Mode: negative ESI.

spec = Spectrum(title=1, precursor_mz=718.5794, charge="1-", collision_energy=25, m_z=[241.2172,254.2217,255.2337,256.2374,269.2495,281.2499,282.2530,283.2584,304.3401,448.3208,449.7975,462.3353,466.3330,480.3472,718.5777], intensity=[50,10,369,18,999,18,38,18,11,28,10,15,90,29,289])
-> Ion C40H81NO7P-, likely [M-H]- of C40H82NO7P; structure open. (p = 0.93). Observed at 11.5 min.
Assigned peaks: 718.5777: precursor; 269.2495: C17H33O2-; 255.2337: C16H31O2-; 241.2172: C15H29O2-

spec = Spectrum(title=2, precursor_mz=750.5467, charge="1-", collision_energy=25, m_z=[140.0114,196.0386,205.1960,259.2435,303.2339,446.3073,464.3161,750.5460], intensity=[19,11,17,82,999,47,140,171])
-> The ion is C43H77NO7P-. (p = 1.00). Observed at 11.6 min.
Assigned peaks: 750.5460: precursor; 464.3161: C23H47NO6P-; 303.2339: C20H31O2-; 259.2435: C19H31-

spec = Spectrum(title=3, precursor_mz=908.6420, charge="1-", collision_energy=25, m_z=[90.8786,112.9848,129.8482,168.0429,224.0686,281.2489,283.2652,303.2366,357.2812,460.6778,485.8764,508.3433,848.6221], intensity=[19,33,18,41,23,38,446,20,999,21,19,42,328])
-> Head-group and chain ions give phosphatidylcholine: PC 18:0_24:5, C50H90NO8P, [M+HCOO]-. Observed at 11.6 min.
Assigned peaks: 848.6221: C49H87NO8P- (loss of C2H4O2); 508.3433: C25H51NO7P-; 357.2812: C24H37O2-; 283.2652: C18H35O2-; 168.0429: C4H11NO4P-

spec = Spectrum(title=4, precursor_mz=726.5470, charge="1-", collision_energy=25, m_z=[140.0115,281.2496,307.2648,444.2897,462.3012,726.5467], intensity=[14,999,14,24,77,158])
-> The ion is C41H77NO7P-. (p = 1.00). Observed at 11.6 min.
Assigned peaks: 726.5467: precursor; 462.3012: C23H45NO6P-; 281.2496: C18H33O2-

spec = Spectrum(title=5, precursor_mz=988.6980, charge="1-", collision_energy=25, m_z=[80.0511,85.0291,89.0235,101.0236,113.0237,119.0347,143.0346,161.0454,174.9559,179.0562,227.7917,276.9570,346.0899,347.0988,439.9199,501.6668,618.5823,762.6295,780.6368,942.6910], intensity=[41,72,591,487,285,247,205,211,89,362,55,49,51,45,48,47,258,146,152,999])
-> The ion is C53H98NO15-. (p = 0.93). Observed at 11.6 min.
Assigned peaks: 942.6910: C52H96NO13- (loss of CH2O2); 780.6368: C46H86NO8-; 762.6295: C46H84NO7-; 347.0988: C14H19O10-; 179.0562: C6H11O6-; 161.0454: C6H9O5-; 143.0346: C6H7O4-; 119.0347: C4H7O4-; 85.0291: C4H5O2-; 80.0511: C5H6N-

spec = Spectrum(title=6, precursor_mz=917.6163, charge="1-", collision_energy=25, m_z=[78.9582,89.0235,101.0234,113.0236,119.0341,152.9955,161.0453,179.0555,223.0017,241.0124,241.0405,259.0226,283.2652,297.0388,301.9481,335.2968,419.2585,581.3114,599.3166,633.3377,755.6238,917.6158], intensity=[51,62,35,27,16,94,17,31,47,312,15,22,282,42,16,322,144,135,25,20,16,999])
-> Fragments are those of a phosphatidylinositol. Mass fits PI 18:0_22:2, C49H91O13P, as [M-H]-. Observed at 11.6 min.
Assigned peaks: 917.6158: precursor; 755.6238: C48H83O6- (loss of CH7O7P); 581.3114: C27H50O11P-; 419.2585: C21H40O6P-; 335.2968: C22H39O2-; 297.0388: C9H14O9P-; 283.2652: C18H35O2-; 259.0226: C6H12O9P-; 241.0124: C6H10O8P-; 223.0017: C6H8O7P-; 161.0453: C6H9O5-; 152.9955: C3H6O5P-

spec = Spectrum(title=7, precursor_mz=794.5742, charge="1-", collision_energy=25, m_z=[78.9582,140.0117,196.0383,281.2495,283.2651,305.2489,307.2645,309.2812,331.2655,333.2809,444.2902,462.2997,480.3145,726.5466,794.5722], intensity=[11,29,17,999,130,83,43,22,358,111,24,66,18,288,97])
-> Ion C45H81NO8P-, likely [M-H]- of C45H82NO8P; structure open. (p = 0.99). Observed at 11.6 min.
Assigned peaks: 794.5722: precursor; 726.5466: C41H77NO7P- (loss of C4H4O); 462.2997: C23H45NO6P-; 333.2809: C22H37O2-; 331.2655: C22H35O2-; 307.2645: C20H35O2-; 305.2489: C20H33O2-; 283.2651: C18H35O2-; 281.2495: C18H33O2-

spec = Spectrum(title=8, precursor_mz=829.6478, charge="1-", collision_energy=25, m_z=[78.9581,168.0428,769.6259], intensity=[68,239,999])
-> Lipid SM 40:2;O2 (C45H89N2O6P, [M+HCOO]-); chains and positions are not fixed. (p = 0.91). Observed at 11.6 min.
Assigned peaks: 769.6259: C44H86N2O6P- (loss of C2H4O2); 168.0428: C4H11NO4P-

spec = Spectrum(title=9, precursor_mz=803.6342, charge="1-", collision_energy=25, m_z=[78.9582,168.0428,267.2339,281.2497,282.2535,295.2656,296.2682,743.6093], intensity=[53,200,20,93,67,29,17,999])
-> Fragments are those of a sphingomyelin. Mass fits SM 38:1;O2, C43H87N2O6P, as [M+HCOO]-. Observed at 11.6 min.
Assigned peaks: 743.6093: C42H84N2O6P- (loss of C2H4O2); 281.2497: C18H33O2-; 168.0428: C4H11NO4P-

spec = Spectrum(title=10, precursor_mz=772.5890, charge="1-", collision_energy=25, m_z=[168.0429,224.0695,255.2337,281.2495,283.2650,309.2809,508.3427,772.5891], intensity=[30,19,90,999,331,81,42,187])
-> Ion C43H83NO8P-, likely [M-H]- of C43H84NO8P; structure open. (p = 0.99). Observed at 11.7 min.
Assigned peaks: 772.5891: precursor; 508.3427: C25H51NO7P-; 309.2809: C20H37O2-; 283.2650: C18H35O2-; 281.2495: C18H33O2-; 255.2337: C16H31O2-
Possible structures for C43H84NO8P [M-H]- (probability): PE-NMe2(18:1(11Z)/18:0), CCCCCCC=CCCCCCCCCCC(=O)OCC(COP(=O)(O)OCCN(C)C)OC(=O)CCCCCCCCCCCCCCCCC (0.07); CCCCCCCCC=CCCCCCCCC(=O)OC(COC(=O)CCCCCCCCCCCCCCCCC)COP(=O)([O-])OC[N+](C)(C)C (0.04); something else (0.89)

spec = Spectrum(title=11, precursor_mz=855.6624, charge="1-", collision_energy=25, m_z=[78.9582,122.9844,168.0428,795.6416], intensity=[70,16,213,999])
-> Ion C48H92N2O8P-, likely [M+HCOO]- of C47H91N2O6P; structure open. (p = 0.99). Observed at 11.7 min.
Assigned peaks: 795.6416: C46H88N2O6P- (loss of C2H4O2); 168.0428: C4H11NO4P-

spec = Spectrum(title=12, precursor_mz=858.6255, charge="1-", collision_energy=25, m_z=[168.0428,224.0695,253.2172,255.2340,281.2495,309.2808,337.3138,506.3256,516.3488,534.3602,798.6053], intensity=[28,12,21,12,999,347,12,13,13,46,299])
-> Level 3: PC 18:1_20:1 | C46H88NO8P | [M+HCOO]-. Observed at 11.8 min.
Assigned peaks: 798.6053: C45H85NO8P- (loss of C2H4O2); 309.2808: C20H37O2-; 281.2495: C18H33O2-

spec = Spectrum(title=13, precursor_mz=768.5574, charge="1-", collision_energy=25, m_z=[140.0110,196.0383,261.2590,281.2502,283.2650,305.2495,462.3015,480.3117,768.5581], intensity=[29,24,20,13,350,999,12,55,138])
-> Level 3: PE 18:0_20:3 | C43H80NO8P | [M-H]-. Chain lengths come from the fragments; sn-positions and double-bond positions are open. Observed at 11.8 min.
Assigned peaks: 768.5581: precursor; 480.3117: C23H47NO7P-; 305.2495: C20H33O2-; 283.2650: C18H35O2-

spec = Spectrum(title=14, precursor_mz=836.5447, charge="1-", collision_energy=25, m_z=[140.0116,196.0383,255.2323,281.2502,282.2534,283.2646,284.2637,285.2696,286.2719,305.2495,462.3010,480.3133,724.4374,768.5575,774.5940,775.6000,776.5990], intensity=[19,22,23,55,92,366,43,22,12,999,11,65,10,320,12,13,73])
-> Lipid PE 38:3 (C43H80NO8P, [M-H+HCOONa]-); chains and positions are not fixed. Another ion of the same compound would help confirm this. (p = 0.93). Observed at 11.8 min.
Assigned peaks: 768.5575: C43H79NO8P- (loss of CHNaO2); 305.2495: C20H33O2-; 283.2646: C18H35O2-; 281.2502: C18H33O2-

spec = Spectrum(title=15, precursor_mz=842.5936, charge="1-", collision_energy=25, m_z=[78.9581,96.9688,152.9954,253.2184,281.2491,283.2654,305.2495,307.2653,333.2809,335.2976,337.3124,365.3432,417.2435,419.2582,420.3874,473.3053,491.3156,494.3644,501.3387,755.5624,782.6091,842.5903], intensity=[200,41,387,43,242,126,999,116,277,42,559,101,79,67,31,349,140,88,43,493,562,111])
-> Lipid: PS 18:1_22:1 (C46H86NO10P, [M-H]-). Observed at 11.8 min.
Assigned peaks: 842.5903: precursor; 755.5624: C43H80O8P- (loss of C3H5NO2); 494.3644: C25H53NO6P-; 491.3156: C25H48O7P-; 473.3053: C25H46O6P-; 419.2582: C21H40O6P-; 365.3432: C24H45O2-; 337.3124: C22H41O2-; 333.2809: C22H37O2-; 307.2653: C20H35O2-; 305.2495: C20H33O2-; 283.2654: C18H35O2-; 281.2491: C18H33O2-; 253.2184: C16H29O2-; 152.9954: C3H6O5P-

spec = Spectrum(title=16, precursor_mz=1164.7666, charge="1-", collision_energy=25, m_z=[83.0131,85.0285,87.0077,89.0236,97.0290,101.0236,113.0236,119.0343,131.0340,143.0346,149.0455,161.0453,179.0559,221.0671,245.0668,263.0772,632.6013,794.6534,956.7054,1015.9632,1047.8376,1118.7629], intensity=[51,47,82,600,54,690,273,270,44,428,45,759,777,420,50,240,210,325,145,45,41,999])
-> The ion is C60H110NO20-. (p = 0.97). Observed at 11.8 min.
Assigned peaks: 1118.7629: C59H108NO18- (loss of CH2O2); 956.7054: C53H98NO13-; 794.6534: C47H88NO8-; 263.0772: C10H15O8-; 245.0668: C10H13O7-; 221.0671: C8H13O7-; 179.0559: C6H11O6-; 161.0453: C6H9O5-; 149.0455: C5H9O5-; 143.0346: C6H7O4-; 97.0290: C5H5O2-; 83.0131: C4H3O2-

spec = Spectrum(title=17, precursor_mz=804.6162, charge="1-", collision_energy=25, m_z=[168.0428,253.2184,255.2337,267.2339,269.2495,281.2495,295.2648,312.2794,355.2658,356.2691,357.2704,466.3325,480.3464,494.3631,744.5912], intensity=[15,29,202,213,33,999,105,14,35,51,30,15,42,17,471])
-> Ion C44H87NO9P-, likely [M+HCOO]- of C43H86NO7P; structure open. (p = 0.91). Observed at 11.9 min.
Assigned peaks: 744.5912: C42H83NO7P- (loss of C2H4O2); 480.3464: C24H51NO6P-; 295.2648: C19H35O2-; 281.2495: C18H33O2-; 267.2339: C17H31O2-; 255.2337: C16H31O2-

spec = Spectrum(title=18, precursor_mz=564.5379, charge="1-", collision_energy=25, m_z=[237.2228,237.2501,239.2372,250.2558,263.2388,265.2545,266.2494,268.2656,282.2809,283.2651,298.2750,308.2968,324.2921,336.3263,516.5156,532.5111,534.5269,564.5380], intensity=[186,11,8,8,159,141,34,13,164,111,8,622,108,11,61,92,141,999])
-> Lipid Cer 36:1;O2 (C36H71NO3, [M-H]-), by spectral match. Observed at 11.9 min.
Assigned peaks: 564.5380: precursor; 534.5269: C35H68NO2- (loss of CH2O); 532.5111: C35H66NO2- (loss of CH4O); 324.2921: C20H38NO2-; 308.2968: C20H38NO-; 283.2651: C18H35O2-; 282.2809: C18H36NO-; 265.2545: C18H33O-; 263.2388: C18H31O-; 237.2228: C16H29O-

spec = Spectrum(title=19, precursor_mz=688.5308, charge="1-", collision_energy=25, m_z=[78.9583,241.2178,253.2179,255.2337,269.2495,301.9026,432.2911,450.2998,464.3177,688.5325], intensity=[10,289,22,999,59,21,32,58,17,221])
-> Lipid PE O-33:1 (C38H76NO7P, [M-H]-); chains and positions are not fixed. (p = 0.92). Observed at 11.9 min.
Assigned peaks: 688.5325: precursor; 450.2998: C22H45NO6P-; 269.2495: C17H33O2-; 255.2337: C16H31O2-; 241.2178: C15H29O2-

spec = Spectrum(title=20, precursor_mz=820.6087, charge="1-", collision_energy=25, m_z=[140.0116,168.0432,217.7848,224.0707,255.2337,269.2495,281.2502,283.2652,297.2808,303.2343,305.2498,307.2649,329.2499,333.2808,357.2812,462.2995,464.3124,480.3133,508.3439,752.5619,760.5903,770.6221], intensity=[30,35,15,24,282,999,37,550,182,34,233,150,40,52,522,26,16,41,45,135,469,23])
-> [M+HCOO]- of PC 17:0_18:0, C43H86NO8P (rule-based lipid annotation). Observed at 11.9 min.
Assigned peaks: 760.5903: C42H83NO8P- (loss of C2H4O2); 752.5619: C43H79NO7P- (loss of CH8O3); 357.2812: C24H37O2-; 333.2808: C22H37O2-; 329.2499: C22H33O2-; 307.2649: C20H35O2-; 305.2498: C20H33O2-; 297.2808: C19H37O2-; 283.2652: C18H35O2-; 269.2495: C17H33O2-; 255.2337: C16H31O2-

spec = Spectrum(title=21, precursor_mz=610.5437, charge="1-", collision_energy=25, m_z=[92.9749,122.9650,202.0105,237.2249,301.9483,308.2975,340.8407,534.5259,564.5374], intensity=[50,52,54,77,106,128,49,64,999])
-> The ion is C37H72NO5-. (p = 1.00). Observed at 12.0 min.
Assigned peaks: 564.5374: C36H70NO3- (loss of CH2O2); 534.5259: C35H68NO2- (loss of C2H4O3); 308.2975: C20H38NO-

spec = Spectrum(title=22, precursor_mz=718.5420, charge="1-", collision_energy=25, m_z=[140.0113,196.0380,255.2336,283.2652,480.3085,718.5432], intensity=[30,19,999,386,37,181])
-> Level 3: PE 16:0_18:0 | C39H78NO8P | [M-H]-. Observed at 12.0 min.
Assigned peaks: 718.5432: precursor; 283.2652: C18H35O2-; 255.2336: C16H31O2-

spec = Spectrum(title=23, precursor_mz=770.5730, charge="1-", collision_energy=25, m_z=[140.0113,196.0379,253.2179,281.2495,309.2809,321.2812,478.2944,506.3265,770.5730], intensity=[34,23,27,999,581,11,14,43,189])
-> PE 18:1_20:1, C43H82NO8P, [M-H]-; phosphatidylethanolamine by its class-specific fragments. Observed at 12.0 min.
Assigned peaks: 770.5730: precursor; 506.3265: C25H49NO7P-; 309.2809: C20H37O2-; 281.2495: C18H33O2-

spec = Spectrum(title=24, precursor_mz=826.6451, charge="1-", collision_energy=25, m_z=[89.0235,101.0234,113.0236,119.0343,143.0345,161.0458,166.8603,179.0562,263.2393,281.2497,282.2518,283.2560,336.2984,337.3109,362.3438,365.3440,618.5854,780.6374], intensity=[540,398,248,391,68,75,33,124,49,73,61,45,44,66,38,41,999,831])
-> The ion is C47H88NO10-. (p = 0.97). Observed at 12.0 min.
Assigned peaks: 780.6374: C46H86NO8- (loss of CH2O2); 618.5854: C40H76NO3-; 365.3440: C24H45O2-; 281.2497: C18H33O2-; 263.2393: C18H31O-; 179.0562: C6H11O6-; 161.0458: C6H9O5-; 143.0345: C6H7O4-

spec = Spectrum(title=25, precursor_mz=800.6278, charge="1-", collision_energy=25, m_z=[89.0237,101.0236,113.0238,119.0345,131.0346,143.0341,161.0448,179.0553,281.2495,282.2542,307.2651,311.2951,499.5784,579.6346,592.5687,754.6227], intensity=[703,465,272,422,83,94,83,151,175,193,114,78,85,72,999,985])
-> The ion is C45H86NO10-. (p = 0.99). Observed at 12.0 min.
Assigned peaks: 754.6227: C44H84NO8- (loss of CH2O2); 592.5687: C38H74NO3-; 307.2651: C20H35O2-; 281.2495: C18H33O2-; 131.0346: C5H7O4-; 119.0345: C4H7O4-; 113.0238: C5H5O3-

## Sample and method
Sample origin: Homo sapiens
Instrument: ABI Sciex 6600 TripleTOF
Preparation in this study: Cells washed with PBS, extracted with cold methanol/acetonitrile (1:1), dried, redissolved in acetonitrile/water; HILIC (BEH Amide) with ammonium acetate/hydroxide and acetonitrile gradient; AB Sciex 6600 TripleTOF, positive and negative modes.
Genotype: wild type
Strain: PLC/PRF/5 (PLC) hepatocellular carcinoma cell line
Material: Cultured cells
This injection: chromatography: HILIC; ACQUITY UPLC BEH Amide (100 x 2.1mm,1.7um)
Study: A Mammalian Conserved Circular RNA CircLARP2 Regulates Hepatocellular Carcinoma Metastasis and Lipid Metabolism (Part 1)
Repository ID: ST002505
